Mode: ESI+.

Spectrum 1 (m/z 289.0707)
137.0229 <999> = C7H5O3+ (loss of C8H8O3)
97.0651 <51>
260.1089 <48>
263.1339 <48>
Call: Composition C15H13O6+; not identified further. Confidence 0.99. It comes off at 7.9 min.

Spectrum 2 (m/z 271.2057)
253.1944 <999> = C19H25+ (loss of H2O)
95.0849 <510> = C7H11+ (loss of C12H16O)
271.2043 <468> = C19H27O+ (precursor)
131.0847 <449> = C10H11+ (loss of C9H16O)
197.1318 <363> = C15H17+ (loss of C4H10O)
225.1633 <333> = C17H21+ (loss of C2H6O)
213.1637 <314> = C16H21+ (loss of C3H6O)
143.0856 <311> = C11H11+ (loss of C8H16O)
173.1320 <294> = C13H17+ (loss of C6H10O)
159.1167 <273> = C12H15+ (loss of C7H12O)
145.1006 <259> = C11H13+ (loss of C8H14O)
107.0846 <254> = C8H11+ (loss of C11H16O)
121.1006 <242> = C9H13+ (loss of C10H14O)
157.1010 <225> = C12H13+ (loss of C7H14O)
119.0848 <222> = C9H11+ (loss of C10H16O)
117.0693 <222> = C9H9+ (loss of C10H18O)
211.1469 <214> = C16H19+ (loss of C3H8O)
171.1172 <214> = C13H15+ (loss of C6H12O)
147.1162 <210> = C11H15+ (loss of C8H12O)
91.0533 <193> = C7H7+ (loss of C12H20O)
256.0694 <188>
93.0692 <184> = C7H9+ (loss of C12H18O)
169.1007 <179> = C13H13+ (loss of C6H14O)
183.1166 <170> = C14H15+ (loss of C5H12O)
161.9830 <155>
209.9498 <154>
105.0693 <154> = C8H9+ (loss of C11H18O)
182.1073 <148>
223.0000 <133>
Call: Composition C19H27O+; not identified further. Confidence 1.00. It comes off at 7.9 min.

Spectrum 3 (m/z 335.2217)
253.1949 <999> = C19H25+ (loss of CH6O4)
271.2055 <517> = C19H27O+ (loss of CH2O2 + H2O)
299.2008 <290>
197.1322 <207>
133.1008 <161> = C10H13+
159.1168 <159> = C12H15+ (loss of C8H16O4)
225.1638 <155> = C17H21+ (loss of C3H10O4)
185.1318 <153> = C14H17+ (loss of C6H14O4)
157.1007 <130> = C12H13+ (loss of C8H18O4)
131.0853 <127> = C10H11+
203.1432 <114> = C14H19O+ (loss of C6H12O3)
213.1638 <99> = C16H21+ (loss of C4H10O4)
281.1894 <89> = C20H25O+ (loss of 3 H2O)
107.0853 <89> = C8H11+
171.1163 <88> = C13H15+ (loss of C7H16O4)
173.1319 <84> = C13H17+ (loss of C7H14O4)
241.1947 <81> = C18H25+ (loss of C2H6O4)
95.0852 <72> = C7H11+
121.1008 <70> = C9H13+
243.2106 <67> = C18H27+ (loss of C2H4O4)
147.1579 <61>
223.9457 <61>
Call: Composition C20H31O4+; not identified further. Confidence 0.99. It comes off at 7.9 min.

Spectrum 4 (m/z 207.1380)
95.0850 <999> = C7H11+ (loss of C6H8O2)
119.0850 <327> = C9H11+ (loss of C4H8O2)
149.0956 <319> = C10H13O+ (loss of C3H6O)
123.0799 <262> = C8H11O+ (loss of C5H8O)
105.0694 <229> = C8H9+ (loss of C5H10O2)
121.1006 <202> = C9H13+ (loss of C4H6O2)
91.0538 <198> = C7H7+ (loss of C6H12O2)
107.0850 <183> = C8H11+ (loss of C5H8O2)
93.0694 <182> = C7H9+ (loss of C6H10O2)
133.1007 <104> = C10H13+ (loss of C3H6O2)
147.1165 <95> = C11H15+ (loss of C2H4O2)
123.1164 <85> = C9H15+ (loss of C4H4O2)
161.1321 <80> = C12H17+ (loss of CH2O2)
119.0487 <78> = C8H7O+ (loss of C5H12O)
174.1032 <74>
109.0641 <73> = C7H9O+ (loss of C6H10O)
147.0435 <67>
131.0849 <66> = C10H11+ (loss of C3H8O2)
165.1269 <65> = C11H17O+ (loss of C2H2O)
147.0799 <63> = C10H11O+ (loss of C3H8O)
81.0694 <59> = C6H9+ (loss of C7H10O2)
95.0485 <55> = C6H7O+ (loss of C7H12O)
121.0641 <51> = C8H9O+ (loss of C5H10O)
156.0930 <49>
189.1276 <42> = C13H17O+ (loss of H2O)
137.0953 <38>
109.1007 <33>
135.0805 <31>
161.0955 <29>
143.0846 <29>
149.0231 <28>
85.0645 <28>
207.1378 <26> = C13H19O2+ (precursor)
116.0613 <25>
159.0803 <23>
145.0651 <22>
Call: Likely formula C13H18O2 ([M+H]+, ion C13H19O2+). Confidence 0.81. It comes off at 8.0 min.
Possible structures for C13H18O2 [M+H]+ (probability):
  4-Oxo-b-ionone, CC(=O)C=CC1=C(C)C(=O)CCC1(C)C: 0.06
  3,5,5-trimethyl-4-[(E)-3-oxobut-1-enyl]cyclohex-3-en-1-one, CC(=O)C=CC1=C(C)CC(=O)CC1(C)C: 0.04
  none of these: 0.90

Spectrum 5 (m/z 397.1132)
149.0592 <999> = C9H9O2+
131.0486 <945> = C9H7O+
103.0537 <243> = C8H7+
127.0385 <164> = C6H7O3+
85.0280 <155> = C4H5O2+
159.0284 <125> = C6H7O5+
109.0279 <112> = C6H5O2+
161.0593 <86> = C10H9O2+
97.0280 <76> = C5H5O2+
81.0330 <60> = C5H5O+
87.0071 <50> = C3H3O3+
105.0176 <48> = C3H5O4+
173.0590 <47> = C11H9O2+
99.0435 <41> = C5H7O2+
163.0751 <26>
257.0806 <24>
147.0427 <23>
191.0697 <23>
145.0646 <22>
211.0758 <22>
Call: Likely formula C18H20O10 ([M+H]+, ion C18H21O10+). Confidence 0.75. It comes off at 8.0 min.
Possible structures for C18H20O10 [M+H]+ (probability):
  O=C(O)CC(=O)OCC1OC(OC(=O)C=Cc2ccccc2)C(O)C(O)C1O (in silico): 0.17
  none of these: 0.83

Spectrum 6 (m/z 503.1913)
137.0597 <999> = C8H9O2+
251.1068 <477> = C17H15O2+
175.0754 <428> = C11H11O2+
279.1017 <346>
291.1017 <249>
311.1280 <230>
161.0597 <217> = C10H9O2+
187.0754 <187> = C12H11O2+
199.0753 <166> = C13H11O2+
263.1069 <114>
219.0805 <113> = C16H11O+
247.0753 <108> = C17H11O2+
292.1096 <102>
323.1278 <100>
259.0755 <89>
231.0806 <69> = C17H11O+
308.1044 <45>
133.0647 <35> = C9H9O+
296.1039 <35>
276.0786 <34>
248.0834 <34>
260.0836 <32>
295.1331 <30>
280.1089 <30>
191.0858 <28> = C15H11+
261.0913 <27>
85.0283 <27> = C4H5O2+
149.0598 <24>
203.0863 <23>
264.0788 <23>
Call: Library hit: Dehydrodiconiferyl alcohol 4-O-beta-D-glucopyranoside; C26H32O11; [M+H-H2O]+; C1(O)C(Oc2ccc(C3Oc4c(OC)cc(C=CCO)cc4C3CO)cc2OC)OC(CO)C(O)C1O. Isomers are not excluded. Compound class: Phenylpropanoids and polyketides / 2-arylbenzofuran flavonoids. It comes off at 8.2 min.

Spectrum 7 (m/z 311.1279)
251.1068 <999> = C17H15O2+ (loss of C2H4O2)
219.0805 <959> = C16H11O+ (loss of C3H8O3)
137.0597 <588> = C8H9O2+ (loss of C11H10O2)
191.0856 <522> = C15H11+ (loss of C4H8O4)
247.0755 <292> = C17H11O2+ (loss of C2H8O2)
236.0833 <232> = C16H12O2+•
279.1018 <190>
281.0810 <170>
264.0781 <164> = C17H12O3+•
187.0754 <160> = C12H11O2+ (loss of C7H8O2)
296.1044 <157>
218.0728 <133> = C16H10O+•
159.0804 <94> = C11H11O+ (loss of C8H8O3)
220.0883 <92>
190.0777 <81>
133.0648 <70> = C9H9O+ (loss of C10H10O3)
155.0491 <69> = C11H7O+ (loss of C8H12O3)
311.1279 <68> = C19H19O4+ (precursor)
253.0862 <65>
265.0859 <64> = C17H13O3+ (loss of C2H6O)
208.0883 <63>
280.1100 <63>
161.0600 <61> = C10H9O2+ (loss of C9H10O2)
235.0756 <50>
178.0582 <45>
149.0598 <42> = C9H9O2+ (loss of C10H10O2)
261.0910 <42> = C18H13O2+ (loss of CH6O2)
248.0834 <42>
146.0319 <36>
105.0698 <34>
268.1097 <31>
133.0284 <30>
233.0963 <29>
107.0490 <28>
267.1019 <26>
122.0362 <25>
Call: Composition C19H19O4+; not identified further. Confidence 1.00. It comes off at 8.2 min.

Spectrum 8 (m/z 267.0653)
267.0651 <999> = C16H11O4+ (precursor)
239.0700 <293> = C15H11O3+ (loss of CO)
213.0532 <153> = C13H9O3+ (loss of C3H2O)
185.0595 <58> = C12H9O2+ (loss of C4H2O2)
205.1525 <47>
103.8800 <46>
Call: Composition C16H11O4+; not identified further. Confidence 0.99. It comes off at 8.2 min.

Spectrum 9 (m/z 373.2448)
196.1443 <999> = C10H18N3O+ (loss of C7H15NO4)
86.0960 <771> = C5H12N+
197.1283 <582> = C10H17N2O2+ (loss of C7H16N2O3)
129.0654 <327> = C5H9N2O2+
157.1332 <290> = C8H17N2O+
201.0546 <260> = C12H9O3+ (loss of C5H24N4O2)
214.1550 <214> = C10H20N3O2+ (loss of C7H13NO3)
132.1014 <154> = C6H14NO2+
169.1332 <146> = C9H17N2O+
224.1390 <90> = C11H18N3O2+ (loss of C6H15NO3)
84.0439 <89> = C4H6NO+
265.0860 <85>
293.0814 <82>
83.0602 <63> = C4H7N2+
137.0598 <59> = C8H9O2+
185.1282 <52> = C9H17N2O2+ (loss of C8H16N2O3)
101.0706 <50> = C4H9N2O+
189.1241 <43>
307.0951 <41>
310.0819 <39>
233.0598 <39>
242.1523 <35>
248.0396 <31>
152.1069 <31>
278.0558 <29>
173.0597 <28>
271.8048 <27>
Call: Likely formula C17H32N4O5 ([M+H]+, ion C17H33N4O5+). Confidence 0.99. It comes off at 8.3 min.

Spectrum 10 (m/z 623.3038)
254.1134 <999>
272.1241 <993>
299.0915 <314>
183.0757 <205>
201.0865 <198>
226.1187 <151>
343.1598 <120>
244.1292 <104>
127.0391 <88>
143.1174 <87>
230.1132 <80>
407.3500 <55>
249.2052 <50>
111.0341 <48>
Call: Unknown. It comes off at 8.3 min.

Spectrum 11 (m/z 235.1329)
187.1116 <999> = C13H15O+ (loss of CH4O2)
173.1324 <569> = C13H17+ (loss of CH2O3)
145.1009 <482> = C11H13+ (loss of C3H6O3)
131.0852 <470> = C10H11+ (loss of C4H8O3)
159.1166 <418> = C12H15+ (loss of C2H4O3)
205.1221 <324> = C13H17O2+ (loss of CH2O)
171.1166 <229> = C13H15+ (loss of CH2O2 + H2O)
117.0694 <202> = C9H9+ (loss of C5H10O3)
119.0851 <188> = C9H11+ (loss of C5H8O3)
143.0852 <183> = C11H11+ (loss of C3H8O3)
156.0931 <180> = C12H12+•
157.1007 <180> = C12H13+ (loss of C2H6O3)
105.0695 <167> = C8H9+ (loss of C6H10O3)
129.0694 <160> = C10H9+ (loss of C4H10O3)
158.1087 <103> = C12H14+•
142.0776 <102> = C11H10+•
163.0751 <75> = C10H11O2+ (loss of C4H8O)
199.1126 <65>
149.0597 <65> = C9H9O2+ (loss of C5H10O)
130.0771 <62>
144.0923 <61>
147.1169 <61> = C11H15+ (loss of C3H4O3)
91.0546 <56> = C7H7+ (loss of C7H12O3)
161.0590 <55> = C10H9O2+ (loss of C4H10O)
128.0615 <54>
145.0649 <50> = C10H9O+ (loss of C4H10O2)
157.0646 <46> = C11H9O+ (loss of C3H10O2)
131.0492 <44> = C9H7O+ (loss of C5H12O2)
93.0696 <43> = C7H9+ (loss of C7H10O3)
147.0799 <42> = C10H11O+ (loss of C4H8O2)
172.0871 <38>
115.0540 <33>
161.1322 <32>
175.0746 <29>
118.0855 <28>
Call: Likely formula C14H18O3 ([M+H]+, ion C14H19O3+). Confidence 0.76. It comes off at 8.4 min.
Possible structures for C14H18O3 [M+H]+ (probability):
  Pterosin G, Cc1cc2c(c(C)c1CCO)C(=O)C(CO)C2: 0.07
  CC1=CC2CC(C)(C)C(O)C2C2=C1COC2=O: 0.04
  none of these: 0.89

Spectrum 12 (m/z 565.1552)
379.0807 <999>
325.0703 <454> = C18H13O6+
349.0702 <431>
337.0703 <377> = C19H13O6+
397.0912 <301> = C21H17O8+ (loss of C5H12O6)
433.0913 <298> = C24H17O8+ (loss of C2H12O6)
391.0806 <289>
295.0597 <244> = C17H11O5+
403.0806 <243> = C23H15O7+ (loss of C3H14O7)
307.0598 <235> = C18H11O5+
409.0915 <234>
451.1019 <180> = C24H19O9+ (loss of C2H10O5)
445.0919 <164>
421.0917 <133> = C23H17O8+ (loss of C3H12O6)
427.0974 <125>
457.0933 <117>
361.0703 <114>
355.0809 <109> = C19H15O7+
475.1021 <102> = C26H19O9+ (loss of H10O5)
493.1120 <91>
439.1012 <73> = C23H19O9+ (loss of C3H10O5)
367.0808 <65> = C20H15O7+ (loss of C6H14O7)
415.0848 <64> = C17H19O12+ (loss of C9H10O2)
351.0858 <64> = C20H15O6+
419.1122 <62> = C24H19O7+ (loss of C2H10O7)
363.0859 <62>
405.0965 <61> = C23H17O7+ (loss of C3H12O7)
375.0860 <61>
469.1127 <53>
365.1021 <49>
511.1230 <42>
463.1011 <41>
321.0755 <39> = C19H13O5+
373.0701 <38>
429.0964 <38>
347.0917 <37>
Call: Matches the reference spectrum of Isoschaftoside. Formula C26H28O14, ion [M+H]+, structure O=c1cc(-c2ccc(O)cc2)oc2c(C3OC(CO)C(O)C(O)C3O)c(O)c(C3OCC(O)C(O)C3O)c(O)c12. Belongs to Phenylpropanoids and polyketides / Flavonoids. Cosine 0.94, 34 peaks. It comes off at 8.4 min.

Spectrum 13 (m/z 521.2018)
137.0594 <999> = C8H9O2+
189.0910 <705> = C12H13O2+
177.0909 <499> = C11H13O2+
297.1131 <404>
151.0750 <393> = C9H11O2+
163.0752 <345> = C10H11O2+
253.1228 <315>
313.1442 <272>
293.1177 <270>
325.1442 <265>
265.0865 <256>
285.1123 <188>
161.0594 <177> = C10H9O2+
281.1177 <150>
261.0915 <115>
174.0677 <103> = C11H10O2+•
131.0488 <102> = C9H7O+
265.1228 <97>
175.0756 <91> = C11H11O2+
233.0957 <87> = C17H13O+
315.1229 <83>
299.1273 <83> = C18H19O4+
249.0911 <68> = C17H13O2+
219.1024 <68>
201.0903 <66> = C13H13O2+
157.0642 <66> = C11H9O+
187.0755 <66> = C12H11O2+
253.0874 <63>
221.0959 <60> = C16H13O+
161.0959 <47> = C11H13O+
310.1215 <46>
284.1038 <45>
271.0971 <44>
311.1290 <42>
119.0490 <42> = C8H7O+
279.1011 <42> = C18H15O3+
Call: Composition C26H33O11+; not identified further. Confidence 1.00. It comes off at 8.4 min.

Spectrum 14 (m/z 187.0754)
159.0801 <999> = C11H11O+ (loss of CO)
144.0565 <977> = C10H8O+•
128.0615 <457> = C10H8+•
129.0693 <414> = C10H9+ (loss of C2H2O2)
172.0515 <327> = C11H8O2+•
187.0750 <296> = C12H11O2+ (precursor)
116.0617 <261> = C9H8+•
145.0646 <173> = C10H9O+ (loss of C2H2O)
91.0539 <155> = C7H7+ (loss of C5H4O2)
156.0569 <154> = C11H8O+•
155.0600 <153>
131.0849 <121> = C10H11+ (loss of C2O2)
115.0541 <112> = C9H7+ (loss of C3H4O2)
131.0486 <82> = C9H7O+ (loss of C3H4O)
171.0428 <54> = C11H7O2+ (loss of CH4)
155.0477 <53> = C11H7O+ (loss of CH4O)
183.8048 <49>
Call: Composition C12H11O2+; not identified further. Confidence 1.00. It comes off at 8.4 min.

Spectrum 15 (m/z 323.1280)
231.0801 <999> = C17H11O+ (loss of C3H8O3)
291.1014 <835> = C19H15O3+ (loss of CH4O)
259.0751 <778> = C18H11O2+ (loss of C2H8O2)
161.0593 <619> = C10H9O2+ (loss of C10H10O2)
263.1064 <581> = C18H15O2+ (loss of C2H4O2)
276.0779 <491> = C18H12O3+•
248.0829 <461> = C17H12O2+•
260.0829 <436> = C18H12O2+•
203.0850 <381> = C16H11+ (loss of C4H8O4)
137.0592 <347> = C8H9O2+ (loss of C12H10O2)
133.0644 <145> = C9H9O+ (loss of C11H10O3)
293.0804 <140> = C18H13O4+ (loss of C2H6)
232.0878 <137> = C17H12O+•
308.1039 <134> = C19H16O4+•
199.0749 <127> = C13H11O2+ (loss of C7H8O2)
105.0695 <108> = C8H9+
277.0859 <105> = C18H13O3+ (loss of C2H6O)
220.0876 <96>
292.1091 <91>
202.0771 <87>
323.1275 <82> = C20H19O4+ (precursor)
247.0758 <65>
258.0670 <62>
146.0360 <60>
275.0695 <59> = C18H11O3+ (loss of C2H8O)
235.1106 <56> = C17H15O+ (loss of C3H4O3)
115.0537 <51> = C9H7+
261.0912 <48> = C18H13O2+ (loss of C2H6O2)
149.0591 <47> = C9H9O2+ (loss of C11H10O2)
290.0930 <45>
249.0910 <44> = C17H13O2+ (loss of C3H6O2)
262.0984 <42>
265.0859 <42> = C17H13O3+ (loss of C3H6O)
219.0809 <40>
162.0673 <36>
245.0963 <36>
Call: Composition C20H19O4+; not identified further. Confidence 1.00. It comes off at 8.4 min.

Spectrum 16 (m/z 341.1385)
137.0596 <999> = C8H9O2+
175.0753 <481> = C11H11O2+ (loss of C9H10O3)
251.1068 <465> = C17H15O2+ (loss of C3H6O3)
187.0753 <448> = C12H11O2+ (loss of C8H10O3)
161.0597 <380> = C10H9O2+ (loss of C10H12O3)
219.0804 <296> = C16H11O+ (loss of C4H10O4)
133.0647 <249> = C9H9O+
105.0698 <139> = C8H9+
247.0753 <136> = C17H11O2+ (loss of C3H10O3)
279.1017 <136>
172.0519 <131> = C11H8O2+•
231.0805 <126> = C17H11O+ (loss of C3H10O4)
159.0804 <104> = C11H11O+ (loss of C9H10O4)
191.0855 <102> = C15H11+ (loss of C5H10O5)
131.0490 <97> = C9H7O+
291.1014 <93> = C19H15O3+ (loss of CH6O2)
263.1066 <92> = C18H15O2+ (loss of C2H6O3)
248.0832 <86>
259.0753 <77> = C18H11O2+ (loss of C2H10O3)
147.0804 <75> = C10H11O+ (loss of C10H10O4)
147.0440 <67> = C9H7O2+ (loss of C11H14O3)
296.1042 <65>
199.0752 <62> = C13H11O2+ (loss of C7H10O3)
276.0780 <59>
203.0854 <59> = C16H11+ (loss of C4H10O5)
236.0832 <57>
264.0780 <52>
129.0697 <46> = C10H9+
280.1097 <43>
281.0805 <41> = C17H13O4+ (loss of C3H8O)
189.0910 <41> = C12H13O2+ (loss of C8H8O3)
265.0858 <40> = C17H13O3+ (loss of C3H8O2)
220.0881 <38>
115.0541 <37>
311.1279 <35>
163.0755 <34>
Call: Composition C20H21O5+; not identified further. Confidence 1.00. It comes off at 8.4 min.
Possible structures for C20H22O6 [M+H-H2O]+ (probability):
  Dehydrodiconiferyl alcohol, COc1cc(C2Oc3c(OC)cc(C=CCO)cc3C2CO)ccc1O: 0.09
  COc1cc(C2Oc3cc(C=CCO)cc(OC)c3C2CO)ccc1O: 0.03
  none of these: 0.88

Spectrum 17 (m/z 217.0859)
172.0516 <999> = C11H8O2+•
159.0801 <632> = C11H11O+ (loss of C2H2O2)
187.0753 <364> = C12H11O2+ (loss of CH2O)
129.0697 <317> = C10H9+ (loss of C3H4O3)
145.1008 <292> = C11H13+ (loss of C2O3)
156.0569 <233> = C11H8O+•
156.0931 <202> = C12H12+•
144.0563 <173> = C10H8O+•
128.0617 <165> = C10H8+•
171.1165 <145>
105.0698 <132> = C8H9+ (loss of C5H4O3)
157.1001 <122>
161.0958 <110> = C11H13O+ (loss of C2O2)
174.0676 <105> = C11H10O2+•
131.0854 <100> = C10H11+ (loss of C3H2O3)
143.0854 <99> = C11H11+ (loss of C2H2O3)
199.0760 <96>
145.0645 <82> = C10H9O+ (loss of C3H4O2)
184.0504 <79>
171.0440 <77> = C11H7O2+ (loss of C2H6O)
116.0611 <73>
157.0650 <66> = C11H9O+ (loss of C2H4O2)
134.1369 <61>
130.0771 <60>
179.9454 <56>
88.0567 <56>
Call: Composition C13H13O3+; not identified further. Confidence 1.00. It comes off at 8.4 min.

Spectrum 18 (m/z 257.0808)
239.0699 <999> = C15H11O3+ (loss of H2O)
257.0807 <226> = C15H13O4+ (precursor)
213.0542 <114> = C13H9O3+ (loss of C2H4O)
157.0643 <75> = C11H9O+ (loss of C4H4O3)
229.0857 <74> = C14H13O3+ (loss of CO)
185.0593 <45> = C12H9O2+ (loss of C3H4O2)
211.0754 <32>
Call: Composition C15H13O4+; not identified further. Confidence 1.00. It comes off at 8.4 min.

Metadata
Instrument: Orbitrap Fusion
Method: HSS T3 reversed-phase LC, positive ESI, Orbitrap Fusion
Run type: pooled QC
Data set: Sorghum Root Metabolomics
Keywords: Sorghum, root, plant
Accession: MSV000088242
